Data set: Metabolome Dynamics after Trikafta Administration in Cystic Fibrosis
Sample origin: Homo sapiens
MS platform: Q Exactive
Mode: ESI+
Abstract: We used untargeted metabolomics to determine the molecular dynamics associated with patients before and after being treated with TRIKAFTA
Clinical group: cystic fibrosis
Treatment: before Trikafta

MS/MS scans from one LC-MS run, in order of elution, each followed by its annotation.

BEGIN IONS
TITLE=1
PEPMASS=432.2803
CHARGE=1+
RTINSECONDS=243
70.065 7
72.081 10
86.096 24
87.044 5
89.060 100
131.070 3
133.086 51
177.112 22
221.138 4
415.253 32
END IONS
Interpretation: Ion formula C18H42NO10+; adduct and structure open. Likely class: Organooxygen compounds.
Peak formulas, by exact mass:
m/z 87.044 C4H7O2+
m/z 89.060 C4H9O2+
m/z 133.086 C6H13O3+
m/z 177.112 C8H17O4+
m/z 221.138 C10H21O5+
m/z 415.253 C18H39O10+ (loss of NH3)

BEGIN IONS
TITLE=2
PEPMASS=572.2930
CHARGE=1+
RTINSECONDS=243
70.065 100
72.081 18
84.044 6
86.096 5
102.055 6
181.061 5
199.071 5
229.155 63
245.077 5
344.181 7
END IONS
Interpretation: Ion C25H42N5O10+, likely [M+H]+ of C25H41N5O10; structure open.
Peak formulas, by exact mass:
m/z 70.065 C4H8N+
m/z 72.081 C4H10N+
m/z 84.044 C4H6NO+
m/z 86.096 C5H12N+
m/z 102.055 C4H8NO2+
m/z 181.061 C8H9N2O3+
m/z 199.071 C8H11N2O4+
m/z 229.155 C11H21N2O3+
m/z 245.077 C9H13N2O6+
m/z 344.181 C15H26N3O6+

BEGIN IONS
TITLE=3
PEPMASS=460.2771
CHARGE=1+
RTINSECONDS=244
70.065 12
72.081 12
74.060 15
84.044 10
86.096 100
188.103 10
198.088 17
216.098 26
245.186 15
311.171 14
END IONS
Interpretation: Ion C20H38N5O7+, likely [M+H]+ of C20H37N5O7; structure open.
Peak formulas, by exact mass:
m/z 70.065 C4H8N+
m/z 72.081 C4H10N+
m/z 74.060 C3H8NO+
m/z 84.044 C4H6NO+
m/z 86.096 C5H12N+
m/z 188.103 C7H14N3O3+
m/z 198.088 C8H12N3O3+
m/z 216.098 C8H14N3O4+
m/z 245.186 C12H25N2O3+
m/z 311.171 C14H23N4O4+

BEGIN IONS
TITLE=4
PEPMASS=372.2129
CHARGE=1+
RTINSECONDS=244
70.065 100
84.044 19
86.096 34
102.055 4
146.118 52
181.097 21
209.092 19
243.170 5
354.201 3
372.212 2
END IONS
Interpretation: Ion C17H30N3O6+, likely [M+H]+ of C17H29N3O6; structure open.
Peak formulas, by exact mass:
m/z 70.065 C4H8N+
m/z 84.044 C4H6NO+
m/z 86.096 C5H12N+
m/z 102.055 C4H8NO2+
m/z 146.118 C7H16NO2+
m/z 181.097 C9H13N2O2+
m/z 209.092 C10H13N2O3+
m/z 243.170 C12H23N2O3+
m/z 372.212 C17H30N3O6+ precursor
Possible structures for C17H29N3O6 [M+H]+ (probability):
COC(=O)C(CC(C)C)NC(=O)C1CCCN1C(=O)C(N)CCC(=O)O (in silico), p=0.11
CCC(C)C(NC(=O)C1CCCN1C(=O)C(N)CCC(=O)O)C(=O)OC (in silico), p=0.07
other, p=0.82

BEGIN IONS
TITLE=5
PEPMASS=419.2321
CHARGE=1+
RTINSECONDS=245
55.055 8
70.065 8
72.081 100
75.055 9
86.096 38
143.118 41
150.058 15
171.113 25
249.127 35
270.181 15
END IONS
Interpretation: Ion C18H35N4O5S+, likely [M+H]+ of C18H34N4O5S; structure open.
Peak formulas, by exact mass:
m/z 55.055 C4H7+
m/z 70.065 C4H8N+
m/z 72.081 C4H10N+
m/z 75.055 C2H7N2O+
m/z 86.096 C5H12N+
m/z 143.118 C7H15N2O+
m/z 150.058 C5H12NO2S+
m/z 171.113 C8H15N2O2+
m/z 249.127 C10H21N2O3S+
m/z 270.181 C13H24N3O3+
Possible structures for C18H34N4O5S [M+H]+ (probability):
CCC(C)C(NC(=O)CN)C(=O)NC(C(=O)NC(CCSC)C(=O)O)C(C)C (in silico), p=0.19
other, p=0.81

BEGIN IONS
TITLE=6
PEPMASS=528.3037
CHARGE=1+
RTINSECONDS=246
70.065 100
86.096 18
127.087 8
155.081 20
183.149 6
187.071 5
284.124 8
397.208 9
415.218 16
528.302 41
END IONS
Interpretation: Ion C24H42N5O8+, likely [M+H]+ of C24H41N5O8; structure open.
Peak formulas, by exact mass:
m/z 70.065 C4H8N+
m/z 86.096 C5H12N+
m/z 127.087 C6H11N2O+
m/z 155.081 C7H11N2O2+
m/z 183.149 C10H19N2O+
m/z 187.071 C7H11N2O4+
m/z 284.124 C12H18N3O5+
m/z 397.208 C18H29N4O6+
m/z 415.218 C18H31N4O7+
m/z 528.302 C24H42N5O8+ precursor

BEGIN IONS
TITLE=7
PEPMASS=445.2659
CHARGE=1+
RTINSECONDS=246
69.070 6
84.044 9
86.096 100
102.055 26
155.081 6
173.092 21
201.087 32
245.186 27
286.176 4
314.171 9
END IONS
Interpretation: Ion C20H37N4O7+, likely [M+H]+ of C20H36N4O7; structure open. Likely class: Polypeptides.
Peak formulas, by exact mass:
m/z 69.070 C5H9+
m/z 84.044 C4H6NO+
m/z 86.096 C5H12N+
m/z 102.055 C4H8NO2+
m/z 155.081 C7H11N2O2+
m/z 173.092 C7H13N2O3+
m/z 201.087 C8H13N2O4+
m/z 245.186 C12H25N2O3+
m/z 314.171 C14H24N3O5+

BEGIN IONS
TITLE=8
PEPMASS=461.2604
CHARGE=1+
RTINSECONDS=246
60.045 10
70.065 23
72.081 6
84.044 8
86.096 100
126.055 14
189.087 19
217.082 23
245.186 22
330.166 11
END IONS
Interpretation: Ion C20H37N4O8+, likely [M+H]+ of C20H36N4O8; structure open. Likely class: Polypeptides.
Peak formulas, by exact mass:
m/z 60.045 C2H6NO+
m/z 70.065 C4H8N+
m/z 72.081 C4H10N+
m/z 84.044 C4H6NO+
m/z 86.096 C5H12N+
m/z 126.055 C6H8NO2+
m/z 189.087 C7H13N2O4+
m/z 217.082 C8H13N2O5+
m/z 245.186 C12H25N2O3+
m/z 330.166 C14H24N3O6+

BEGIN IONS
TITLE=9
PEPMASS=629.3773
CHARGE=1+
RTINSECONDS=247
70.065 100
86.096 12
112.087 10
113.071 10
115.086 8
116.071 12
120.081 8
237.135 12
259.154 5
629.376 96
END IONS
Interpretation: Ion C31H49N8O6+, likely [M+H]+ of C31H48N8O6; structure open. Likely class: Polypeptides.
Peak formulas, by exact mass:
m/z 70.065 C4H8N+
m/z 86.096 C5H12N+
m/z 112.087 C5H10N3+
m/z 113.071 C5H9N2O+
m/z 115.086 C5H11N2O+
m/z 116.071 C5H10NO2+
m/z 120.081 C8H10N+
m/z 237.135 C11H17N4O2+
m/z 629.376 C31H49N8O6+ precursor
Possible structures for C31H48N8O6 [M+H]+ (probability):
CC(C)CC(N)C(=O)N1CCCC1C(=O)NC(CCCNC(=N)N)C(=O)NC(Cc1ccccc1)C(=O)N1CCCC1C(=O)O (in silico), p=0.09
CCC(C)C(N)C(=O)N1CCCC1C(=O)NC(CCCNC(=N)N)C(=O)NC(Cc1ccccc1)C(=O)N1CCCC1C(=O)O (in silico), p=0.04
other, p=0.87

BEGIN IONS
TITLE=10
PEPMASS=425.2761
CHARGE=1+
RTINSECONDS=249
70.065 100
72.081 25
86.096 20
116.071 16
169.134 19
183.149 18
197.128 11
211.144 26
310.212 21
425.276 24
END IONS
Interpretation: Ion C21H37N4O5+, likely [M+H]+ of C21H36N4O5; structure open.
Peak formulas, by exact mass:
m/z 70.065 C4H8N+
m/z 72.081 C4H10N+
m/z 86.096 C5H12N+
m/z 116.071 C5H10NO2+
m/z 169.134 C9H17N2O+
m/z 183.149 C10H19N2O+
m/z 197.128 C10H17N2O2+
m/z 211.144 C11H19N2O2+
m/z 310.212 C16H28N3O3+
m/z 425.276 C21H37N4O5+ precursor
Possible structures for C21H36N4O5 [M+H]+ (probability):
CC(C)CC(N)C(=O)N1CCCC1C(=O)NC(C(=O)N1CCCC1C(=O)O)C(C)C (in silico), p=0.11
CCC(C)C(N)C(=O)N1CCCC1C(=O)NC(C(=O)N1CCCC1C(=O)O)C(C)C (in silico), p=0.03
other, p=0.86

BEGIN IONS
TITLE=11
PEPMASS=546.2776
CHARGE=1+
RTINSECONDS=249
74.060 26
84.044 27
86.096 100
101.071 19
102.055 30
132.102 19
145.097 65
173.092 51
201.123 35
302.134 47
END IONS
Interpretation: Ion C23H40N5O10+, likely [M+H]+ of C23H39N5O10; structure open.
Peak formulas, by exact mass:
m/z 74.060 C3H8NO+
m/z 84.044 C4H6NO+
m/z 86.096 C5H12N+
m/z 101.071 C4H9N2O+
m/z 102.055 C4H8NO2+
m/z 132.102 C6H14NO2+
m/z 145.097 C6H13N2O2+
m/z 173.092 C7H13N2O3+
m/z 201.123 C9H17N2O3+
m/z 302.134 C12H20N3O6+

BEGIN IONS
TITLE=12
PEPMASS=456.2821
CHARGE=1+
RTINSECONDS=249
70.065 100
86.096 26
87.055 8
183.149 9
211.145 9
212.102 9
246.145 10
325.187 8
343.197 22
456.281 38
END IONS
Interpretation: Ion C21H38N5O6+, likely [M+H]+ of C21H37N5O6; structure open.
Peak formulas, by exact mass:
m/z 70.065 C4H8N+
m/z 86.096 C5H12N+
m/z 87.055 C3H7N2O+
m/z 183.149 C10H19N2O+
m/z 211.145 C11H19N2O2+
m/z 212.102 C9H14N3O3+
m/z 246.145 C10H20N3O4+
m/z 325.187 C15H25N4O4+
m/z 343.197 C15H27N4O5+
m/z 456.281 C21H38N5O6+ precursor
